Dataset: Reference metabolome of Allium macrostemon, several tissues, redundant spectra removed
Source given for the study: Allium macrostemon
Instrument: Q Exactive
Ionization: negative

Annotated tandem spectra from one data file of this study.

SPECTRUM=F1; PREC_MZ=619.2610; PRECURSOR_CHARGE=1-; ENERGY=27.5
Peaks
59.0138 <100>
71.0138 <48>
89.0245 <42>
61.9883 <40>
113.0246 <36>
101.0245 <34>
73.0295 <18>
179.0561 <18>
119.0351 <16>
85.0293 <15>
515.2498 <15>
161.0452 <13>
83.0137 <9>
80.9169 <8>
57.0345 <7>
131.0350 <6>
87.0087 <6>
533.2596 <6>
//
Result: Composition C28H43O15-; not identified further. (p = 0.99).
Fragment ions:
  533.2596: C25H41O12- loss of C3H2O3
  515.2498: C25H39O11- loss of C3H4O4
  179.0561: C6H11O6-
  161.0452: C6H9O5-
  131.0350: C5H7O4-
  119.0351: C4H7O4-
  113.0246: C5H5O3-
  101.0245: C4H5O3-
  89.0245: C3H5O3-
  87.0087: C3H3O3-
  85.0293: C4H5O2-
  83.0137: C4H3O2-
  73.0295: C3H5O2-
  71.0138: C3H3O2-
  59.0138: C2H3O2-
  57.0345: C3H5O-

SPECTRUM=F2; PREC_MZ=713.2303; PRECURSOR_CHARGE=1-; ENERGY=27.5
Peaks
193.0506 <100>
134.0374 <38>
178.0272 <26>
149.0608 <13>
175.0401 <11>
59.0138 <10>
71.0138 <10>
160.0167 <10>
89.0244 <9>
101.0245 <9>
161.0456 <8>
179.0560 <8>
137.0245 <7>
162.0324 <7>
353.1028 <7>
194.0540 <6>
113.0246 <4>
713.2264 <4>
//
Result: C32H41O18-; most likely C32H42O18 as [M-H]-. No structure assigned. (p = 0.99).
Fragment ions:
  713.2264: precursor
  353.1028: C20H17O6-
  193.0506: C10H9O4-
  179.0560: C6H11O6-
  178.0272: C9H6O4-•
  175.0401: C10H7O3-
  161.0456: C6H9O5-
  149.0608: C9H9O2-
  137.0245: C7H5O3-
  134.0374: C8H6O2-•
  113.0246: C5H5O3-
  101.0245: C4H5O3-
  89.0244: C3H5O3-
  71.0138: C3H3O2-
  59.0138: C2H3O2-

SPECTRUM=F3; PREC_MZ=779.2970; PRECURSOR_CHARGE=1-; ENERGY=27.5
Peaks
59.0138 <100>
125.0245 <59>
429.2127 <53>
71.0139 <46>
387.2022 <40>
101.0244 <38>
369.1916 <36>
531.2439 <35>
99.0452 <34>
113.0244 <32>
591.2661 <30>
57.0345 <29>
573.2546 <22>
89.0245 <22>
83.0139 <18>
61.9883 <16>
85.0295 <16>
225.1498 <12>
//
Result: Composition C34H51O20-; not identified further. (p = 0.98).
Fragment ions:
  591.2661: C27H43O14- loss of C7H8O6
  573.2546: C27H41O13-
  429.2127: C21H33O9-
  387.2022: C19H31O8-
  369.1916: C19H29O7-
  225.1498: C13H21O3-
  125.0245: C6H5O3-
  113.0244: C5H5O3-
  101.0244: C4H5O3-
  99.0452: C5H7O2-
  89.0245: C3H5O3-
  85.0295: C4H5O2-
  83.0139: C4H3O2-
  71.0139: C3H3O2-
  59.0138: C2H3O2-
  57.0345: C3H5O-

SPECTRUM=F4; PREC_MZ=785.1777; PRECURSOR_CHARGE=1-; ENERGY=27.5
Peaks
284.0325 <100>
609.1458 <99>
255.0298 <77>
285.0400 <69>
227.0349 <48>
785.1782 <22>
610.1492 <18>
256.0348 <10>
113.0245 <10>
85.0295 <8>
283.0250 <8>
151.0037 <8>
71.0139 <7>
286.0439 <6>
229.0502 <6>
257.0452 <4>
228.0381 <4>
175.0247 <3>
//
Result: C33H37O22-; most likely C33H38O22 as [M-H]-. No structure assigned. Class: Flavonoids. (p = 0.99).
Fragment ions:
  785.1782: precursor
  609.1458: C27H29O16- loss of C6H8O6
  285.0400: C15H9O6-
  284.0325: C15H8O6-•
  257.0452: C14H9O5-
  229.0502: C13H9O4-
  227.0349: C13H7O4-
  113.0245: C5H5O3-
  85.0295: C4H5O2-
  71.0139: C3H3O2-

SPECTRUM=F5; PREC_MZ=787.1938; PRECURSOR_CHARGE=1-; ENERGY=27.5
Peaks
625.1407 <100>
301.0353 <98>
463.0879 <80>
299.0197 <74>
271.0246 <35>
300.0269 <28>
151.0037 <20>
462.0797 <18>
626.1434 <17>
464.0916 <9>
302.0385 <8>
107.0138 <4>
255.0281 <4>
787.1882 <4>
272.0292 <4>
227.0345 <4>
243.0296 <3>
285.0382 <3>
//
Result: [M-H]- of C33H40O22: O=c1c(OC2OC(CO)C(O)C(O)C2O)c(-c2ccc(O)c(O)c2)oc2cc(OC3OC(COC4OC(CO)C(O)C(O)C4O)C(O)C(O)C3O)cc(O)c12, or an isomer much like it. Class: Flavonoids. (p = 0.95).
Fragment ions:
  787.1882: precursor
  625.1407: C27H29O17- loss of C6H10O5
  463.0879: C21H19O12-
  462.0797: C21H18O12-•
  301.0353: C15H9O7-
Candidates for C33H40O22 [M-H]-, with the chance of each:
  0.20 O=c1c(OC2OC(CO)C(O)C(O)C2OC2OC(CO)C(O)C(O)C2O)c(-c2ccc(O)c(O)c2)oc2cc(OC3OC(CO)C(O)C(O)C3O)cc(O)c12
  0.18 O=c1c(OC2OC(COC3OC(CO)C(O)C(O)C3O)C(O)C(O)C2O)c(-c2ccc(O)c(O)c2)oc2cc(OC3OC(CO)C(O)C(O)C3O)cc(O)c12
  0.09 O=c1c(OC2OC(CO)C(OC3OC(CO)C(O)C(O)C3O)C(O)C2O)c(-c2ccc(O)c(O)c2)oc2cc(OC3OC(CO)C(O)C(O)C3O)cc(O)c12
  0.04 O=c1c(OC2OC(CO)C(O)C(O)C2O)c(-c2ccc(O)c(O)c2)oc2cc(OC3OC(COC4OC(CO)C(O)C(O)C4O)C(O)C(O)C3O)cc(O)c12
  0.03 O=c1c(OC2OC(CO)C(O)C(O)C2O)c(-c2ccc(O)c(O)c2)oc2cc(OC3OC(CO)C(OC4OC(CO)C(O)C(O)C4O)C(O)C3O)cc(O)c12
  0.46 none of these

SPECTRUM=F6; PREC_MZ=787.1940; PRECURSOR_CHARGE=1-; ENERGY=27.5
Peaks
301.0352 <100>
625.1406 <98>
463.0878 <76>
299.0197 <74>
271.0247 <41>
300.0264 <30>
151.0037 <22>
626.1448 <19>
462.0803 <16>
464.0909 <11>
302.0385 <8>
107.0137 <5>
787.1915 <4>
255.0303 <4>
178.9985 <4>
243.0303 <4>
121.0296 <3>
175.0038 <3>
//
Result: Tentative: Quercetin 3-O-beta-D-glucose-7-O-beta-D-gentiobioside (C33H40O22, [M-H]-), c1c(OC2OC(COC3OC(CO)C(O)C(O)C3O)C(O)C(O)C2O)cc(O)c2c(=O)c(OC3OC(CO)C(O)C(O)C3O)c(-c3ccc(O)c(O)c3)oc12, or a close isomer. (Flavonoids).
Fragment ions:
  787.1915: precursor
  625.1406: C27H29O17- loss of C6H10O5
  463.0878: C21H19O12-
  301.0352: C15H9O7-
  243.0303: C13H7O5-
  121.0296: C7H5O2-

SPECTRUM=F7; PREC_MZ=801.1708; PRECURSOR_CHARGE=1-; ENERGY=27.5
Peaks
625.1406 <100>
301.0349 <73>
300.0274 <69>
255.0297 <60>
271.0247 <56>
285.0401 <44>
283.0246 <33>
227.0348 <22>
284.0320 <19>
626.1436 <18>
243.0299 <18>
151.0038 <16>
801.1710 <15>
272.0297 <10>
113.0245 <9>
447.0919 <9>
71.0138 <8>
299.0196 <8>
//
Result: C33H37O23-; most likely C33H38O23 as [M-H]-. No structure assigned. Class: Flavonoids. (p = 0.96).
Fragment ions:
  801.1710: precursor
  625.1406: C27H29O17- loss of C6H8O6
  301.0349: C15H9O7-
  300.0274: C15H8O7-•
  285.0401: C15H9O6-
  243.0299: C13H7O5-
  227.0348: C13H7O4-
  113.0245: C5H5O3-
  71.0138: C3H3O2-

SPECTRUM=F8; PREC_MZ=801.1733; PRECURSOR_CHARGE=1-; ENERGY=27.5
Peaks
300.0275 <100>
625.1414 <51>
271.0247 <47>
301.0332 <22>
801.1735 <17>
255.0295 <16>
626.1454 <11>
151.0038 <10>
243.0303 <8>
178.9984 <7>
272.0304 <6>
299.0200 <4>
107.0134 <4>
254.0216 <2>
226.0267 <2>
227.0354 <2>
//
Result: C33H37O23-; most likely C33H38O23 as [M-H]-. No structure assigned. Class: Flavonoids. (p = 0.99).
Fragment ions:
  801.1735: precursor
  625.1414: C27H29O17- loss of C6H8O6
  300.0275: C15H8O7-•
  243.0303: C13H7O5-

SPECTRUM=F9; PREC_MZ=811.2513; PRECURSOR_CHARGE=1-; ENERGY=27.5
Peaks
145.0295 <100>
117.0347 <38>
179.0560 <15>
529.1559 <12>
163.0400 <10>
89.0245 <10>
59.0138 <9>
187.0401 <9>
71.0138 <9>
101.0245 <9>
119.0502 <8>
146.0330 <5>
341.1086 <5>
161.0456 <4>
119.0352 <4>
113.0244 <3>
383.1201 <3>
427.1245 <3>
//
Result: C33H47O23-; most likely C33H48O23 as [M-H]-. No structure assigned. (p = 0.98).
Fragment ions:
  529.1559: C23H29O14-
  341.1086: C12H21O11-
  187.0401: C11H7O3-
  179.0560: C6H11O6-
  163.0400: C9H7O3-
  161.0456: C6H9O5-
  145.0295: C9H5O2-
  119.0502: C8H7O-
  119.0352: C4H7O4-
  117.0347: C8H5O-
  101.0245: C4H5O3-
  89.0245: C3H5O3-
  71.0138: C3H3O2-
  59.0138: C2H3O2-

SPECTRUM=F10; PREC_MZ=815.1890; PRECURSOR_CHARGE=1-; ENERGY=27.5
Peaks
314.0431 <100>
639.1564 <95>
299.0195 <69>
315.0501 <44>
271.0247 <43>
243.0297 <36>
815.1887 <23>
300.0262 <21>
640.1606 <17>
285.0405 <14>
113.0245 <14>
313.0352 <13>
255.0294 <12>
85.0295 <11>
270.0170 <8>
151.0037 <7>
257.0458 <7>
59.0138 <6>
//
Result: C34H39O23-; most likely C34H40O23 as [M-H]-. No structure assigned. Class: Flavonoids. (p = 0.98).
Fragment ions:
  815.1887: precursor
  639.1564: C28H31O17- loss of C6H8O6
  314.0431: C16H10O7-•
  313.0352: C16H9O7-
  285.0405: C15H9O6-
  257.0458: C14H9O5-
  243.0297: C13H7O5-
  113.0245: C5H5O3-
  85.0295: C4H5O2-
  59.0138: C2H3O2-

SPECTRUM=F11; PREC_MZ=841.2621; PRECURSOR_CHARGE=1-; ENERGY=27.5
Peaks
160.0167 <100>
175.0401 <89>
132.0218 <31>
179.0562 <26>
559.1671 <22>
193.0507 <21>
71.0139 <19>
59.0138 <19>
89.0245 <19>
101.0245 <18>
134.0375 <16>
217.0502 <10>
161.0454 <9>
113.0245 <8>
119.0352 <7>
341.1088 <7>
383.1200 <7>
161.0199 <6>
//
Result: C34H49O24-; most likely C34H50O24 as [M-H]-. No structure assigned. (p = 0.99).
Fragment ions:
  559.1671: C24H31O15-
  383.1200: C14H23O12-
  341.1088: C12H21O11-
  217.0502: C12H9O4-
  193.0507: C10H9O4-
  179.0562: C6H11O6-
  175.0401: C10H7O3-
  161.0454: C6H9O5-
  134.0375: C8H6O2-•
  119.0352: C4H7O4-
  113.0245: C5H5O3-
  101.0245: C4H5O3-
  89.0245: C3H5O3-
  71.0139: C3H3O2-
  59.0138: C2H3O2-

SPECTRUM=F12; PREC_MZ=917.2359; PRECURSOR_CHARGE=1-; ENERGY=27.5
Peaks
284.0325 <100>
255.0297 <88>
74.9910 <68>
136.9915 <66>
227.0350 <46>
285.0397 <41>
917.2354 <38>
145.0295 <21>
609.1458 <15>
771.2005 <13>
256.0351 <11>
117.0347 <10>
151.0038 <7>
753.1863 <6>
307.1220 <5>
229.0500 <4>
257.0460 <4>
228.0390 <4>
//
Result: C42H45O23-; most likely C42H46O23 as [M-H]-. No structure assigned. Class: Flavonoids. (p = 0.95).
Fragment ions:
  917.2354: precursor
  771.2005: C33H39O21- loss of C9H6O2
  609.1458: C27H29O16-
  284.0325: C15H8O6-•
  229.0500: C13H9O4-
  227.0350: C13H7O4-
  145.0295: C9H5O2-
  117.0347: C8H5O-
